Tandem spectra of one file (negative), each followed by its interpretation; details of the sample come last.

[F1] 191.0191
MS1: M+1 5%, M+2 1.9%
- above 30% of base peak: 87.008 [C3H3O3-]	111.008 [C5H3O3-]
- 5-30%: 85.028 [C4H5O2-]	102.948	129.019 [C5H5O4-]	191.019 [C6H7O7- (precursor)]
ID: Citric acid, C6H8O7, [M-H]-, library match (level 2). SMILES O=C(O)CC(O)(CC(=O)O)C(=O)O. Retention 840 s. Collision energy 30.

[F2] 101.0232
- above 30% of base peak: 59.013 [C2H3O2-]	73.028 [C3H5O2-]	101.023 [C4H5O3- (precursor)]
ID: Composition C4H5O3-; not identified further. Retention 843 s. Collision energy 30.

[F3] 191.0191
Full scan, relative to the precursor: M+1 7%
- above 30% of base peak: 87.007 [C3H3O3-]	111.008 [C5H3O3-]
- 5-30%: 85.028 [C4H5O2-]	129.019 [C5H5O4-]	191.019 [C6H7O7- (precursor)]
ID: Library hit: Citric acid; C6H8O7; [M-H]-; O=C(O)CC(O)(CC(=O)O)C(=O)O. Retention 843 s. Collision energy 30.

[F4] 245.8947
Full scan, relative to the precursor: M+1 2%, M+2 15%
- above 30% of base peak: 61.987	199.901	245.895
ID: No annotation. Retention 845 s. Collision energy 30.

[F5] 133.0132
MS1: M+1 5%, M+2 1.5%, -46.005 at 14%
- above 30% of base peak: 71.013 [C3H3O2-]	115.002 [C4H3O4-]
- 5-30%: 99.877	133.013 [C4H5O5- (precursor)]
ID: Composition C4H5O5-; not identified further. Retention 846 s. Collision energy 30.

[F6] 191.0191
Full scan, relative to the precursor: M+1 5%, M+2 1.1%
- above 30% of base peak: 87.008 [C3H3O3-]	111.008 [C5H3O3-]
- 5-30%: 85.028 [C4H5O2-]	129.018 [C5H5O4-]	191.019 [C6H7O7- (precursor)]
ID: C6H8O7, seen as [M-H]-. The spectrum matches Citric acid, O=C(O)CC(O)(CC(=O)O)C(=O)O (MSI level 2). Regioisomers cannot be ruled out by MS2. Retention 847 s. Collision energy 30.

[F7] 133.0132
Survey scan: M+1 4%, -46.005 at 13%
- above 30% of base peak: 71.013 [C3H3O2-]	115.002 [C4H3O4-]
- 5-30%: 133.014 [C4H5O5- (precursor)]
ID: Composition C4H5O5-; not identified further. Retention 849 s. Collision energy 30.

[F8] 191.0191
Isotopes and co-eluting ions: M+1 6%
- above 30% of base peak: 87.008 [C3H3O3-]	111.008 [C5H3O3-]
- 5-30%: 85.028 [C4H5O2-]	129.018 [C5H5O4-]	176.011	191.019 [C6H7O7- (precursor)]
ID: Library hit: Citric acid; C6H8O7; [M-H]-; O=C(O)CC(O)(CC(=O)O)C(=O)O. Retention 850 s. Collision energy 30.

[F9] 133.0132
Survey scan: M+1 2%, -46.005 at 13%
- above 30% of base peak: 71.013 [C3H3O2-]	115.002 [C4H3O4-]
- 5-30%: 133.014 [C4H5O5- (precursor)]
ID: Composition C4H5O5-; not identified further. Retention 853 s. Collision energy 30.

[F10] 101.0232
- above 30% of base peak: 59.013 [C2H3O2-]	73.028 [C3H5O2-]	101.023 [C4H5O3- (precursor)]
- 5-30%: 70.047	71.013 [C3H3O2-]
ID: Composition C4H5O3-; not identified further. Retention 853 s. Collision energy 30.

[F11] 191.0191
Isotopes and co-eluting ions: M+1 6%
- above 30% of base peak: 87.008 [C3H3O3-]	111.008 [C5H3O3-]
- 5-30%: 85.028 [C4H5O2-]	102.948	129.018 [C5H5O4-]	191.020 [C6H7O7- (precursor)]
ID: Putatively Citric acid (C6H8O7, [M-H]-): O=C(O)CC(O)(CC(=O)O)C(=O)O. Retention 853 s. Collision energy 30.

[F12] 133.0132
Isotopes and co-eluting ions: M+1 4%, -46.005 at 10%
- above 30% of base peak: 71.013 [C3H3O2-]	115.002 [C4H3O4-]
- 5-30%: 133.014 [C4H5O5- (precursor)]
ID: Composition C4H5O5-; not identified further. Retention 857 s. Collision energy 30.

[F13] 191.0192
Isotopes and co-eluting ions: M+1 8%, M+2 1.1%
- above 30% of base peak: 87.008 [C3H3O3-]	111.008 [C5H3O3-]
- 5-30%: 85.028 [C4H5O2-]	102.947	129.018 [C5H5O4-]	191.020 [C6H7O7- (precursor)]
ID: Putatively Citric acid (C6H8O7, [M-H]-): O=C(O)CC(O)(CC(=O)O)C(=O)O. Retention 857 s. Collision energy 30.

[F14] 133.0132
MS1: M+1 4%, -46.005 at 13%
- above 30% of base peak: 71.013 [C3H3O2-]	115.003 [C4H3O4-]
- 5-30%: 88.916	120.953	133.013 [C4H5O5- (precursor)]
ID: Composition C4H5O5-; not identified further. Retention 860 s. Collision energy 30.

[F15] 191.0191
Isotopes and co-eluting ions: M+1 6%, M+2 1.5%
- above 30% of base peak: 87.007 [C3H3O3-]	111.008 [C5H3O3-]
- 5-30%: 85.028 [C4H5O2-]	191.019 [C6H7O7- (precursor)]
- below 5%: 129.018 [C5H5O4-]
ID: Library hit: Citric acid; C6H8O7; [M-H]-; OC(=O)CC(O)(CC(=O)O)C(=O)O. Stereochemistry is not determined. Retention 860 s. Collision energy 30.

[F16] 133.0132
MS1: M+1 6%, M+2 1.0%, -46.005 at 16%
- above 30% of base peak: 71.012 [C3H3O2-]	115.003 [C4H3O4-]
- 5-30%: 66.022	100.002	119.856	128.948	133.013 [C4H5O5- (precursor)]
ID: Composition C4H5O5-; not identified further. Retention 863 s. Collision energy 30.

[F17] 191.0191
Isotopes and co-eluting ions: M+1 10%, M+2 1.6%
- above 30% of base peak: 87.008 [C3H3O3-]	111.008 [C5H3O3-]
- 5-30%: 85.028 [C4H5O2-]	102.948	191.019 [C6H7O7- (precursor)]
ID: Putatively Citric acid (C6H8O7, [M-H]-): OC(=O)CC(O)(CC(=O)O)C(=O)O. Retention 864 s. Collision energy 30.

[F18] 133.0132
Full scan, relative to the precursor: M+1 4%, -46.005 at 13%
- above 30% of base peak: 71.012 [C3H3O2-]	115.003 [C4H3O4-]
- 5-30%: 81.921	133.013 [C4H5O5- (precursor)]
ID: Composition C4H5O5-; not identified further. Retention 866 s. Collision energy 30.

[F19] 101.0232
- above 30% of base peak: 59.013 [C2H3O2-]	73.028 [C3H5O2-]	101.023 [C4H5O3- (precursor)]
ID: Composition C4H5O3-; not identified further. Retention 866 s. Collision energy 30.

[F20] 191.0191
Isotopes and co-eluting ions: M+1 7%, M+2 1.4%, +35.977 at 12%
- above 30% of base peak: 87.008 [C3H3O3-]	111.008 [C5H3O3-]
- 5-30%: 85.028 [C4H5O2-]	102.947	191.019 [C6H7O7- (precursor)]
ID: Neutral formula C6H8O7 ([M-H]-); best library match Citric acid, SMILES O=C(O)CC(O)(CC(=O)O)C(=O)O. Retention 867 s. Collision energy 30.

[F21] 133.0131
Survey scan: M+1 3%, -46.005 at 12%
- above 30% of base peak: 71.013 [C3H3O2-]	115.003 [C4H3O4-]
- 5-30%: 72.992 [C2HO3-]	89.023 [C3H5O3-]	133.013 [C4H5O5- (precursor)]
ID: Composition C4H5O5-; not identified further. Retention 869 s. Collision energy 30.

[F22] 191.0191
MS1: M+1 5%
- above 30% of base peak: 87.007 [C3H3O3-]	111.008 [C5H3O3-]
- 5-30%: 85.028 [C4H5O2-]	102.948	191.019 [C6H7O7- (precursor)]
- below 5%: 129.018 [C5H5O4-]
ID: [M-H]-, C6H8O7, O=C(O)CC(O)(CC(=O)O)C(=O)O, Citric acid [level 2] A positional isomer or stereoisomer could give the same spectrum. Retention 870 s. Collision energy 30.

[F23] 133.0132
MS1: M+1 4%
- above 30% of base peak: 71.013 [C3H3O2-]	115.003 [C4H3O4-]
- 5-30%: 133.013 [C4H5O5- (precursor)]
ID: Composition C4H5O5-; not identified further. Retention 873 s. Collision energy 30.

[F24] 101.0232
- above 30% of base peak: 59.013 [C2H3O2-]	73.028 [C3H5O2-]
- 5-30%: 57.033 [C3H5O-]	101.024 [C4H5O3- (precursor)]
ID: Composition C4H5O3-; not identified further. Retention 873 s. Collision energy 30.

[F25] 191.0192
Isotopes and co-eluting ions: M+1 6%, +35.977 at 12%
- above 30% of base peak: 87.008 [C3H3O3-]	111.008 [C5H3O3-]
- 5-30%: 85.028 [C4H5O2-]	102.947	129.018 [C5H5O4-]	191.019 [C6H7O7- (precursor)]
ID: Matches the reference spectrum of Citric acid. Formula C6H8O7, ion [M-H]-, structure O=C(O)CC(O)(CC(=O)O)C(=O)O. No standard was run, so an isomer is possible. Retention 874 s. Collision energy 30.

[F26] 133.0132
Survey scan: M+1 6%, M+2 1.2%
- above 30% of base peak: 71.012 [C3H3O2-]	115.002 [C4H3O4-]
- 5-30%: 72.992 [C2HO3-]	133.013 [C4H5O5- (precursor)]
ID: Composition C4H5O5-; not identified further. Retention 876 s. Collision energy 30.

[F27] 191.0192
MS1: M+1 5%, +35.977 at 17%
- above 30% of base peak: 87.008 [C3H3O3-]	111.008 [C5H3O3-]
- 5-30%: 85.028 [C4H5O2-]	102.947	129.018 [C5H5O4-]	191.019 [C6H7O7- (precursor)]
ID: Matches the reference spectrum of Citric acid. Formula C6H8O7, ion [M-H]-, structure OC(=O)CC(O)(CC(=O)O)C(=O)O. No standard was run, so an isomer is possible. Retention 877 s. Collision energy 30.

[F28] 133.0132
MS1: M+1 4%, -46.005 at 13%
- above 30% of base peak: 71.013 [C3H3O2-]	115.002 [C4H3O4-]
- 5-30%: 53.052	61.011	120.008	133.014 [C4H5O5- (precursor)]
ID: Composition C4H5O5-; not identified further. Retention 879 s. Collision energy 30.

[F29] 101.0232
- above 30% of base peak: 59.013 [C2H3O2-]	73.028 [C3H5O2-]
- 5-30%: 63.991	74.012	79.869	101.023 [C4H5O3- (precursor)]
ID: Composition C4H5O3-; not identified further. Retention 880 s. Collision energy 30.

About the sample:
Species: Arabidopsis thaliana
Instrument: Thermo Q Exactive HF hybrid Orbitrap
Method: HILIC amide, negative mode
Material: plant tissue
Data set: Arabidopsis Nit1 knockout metabolomics
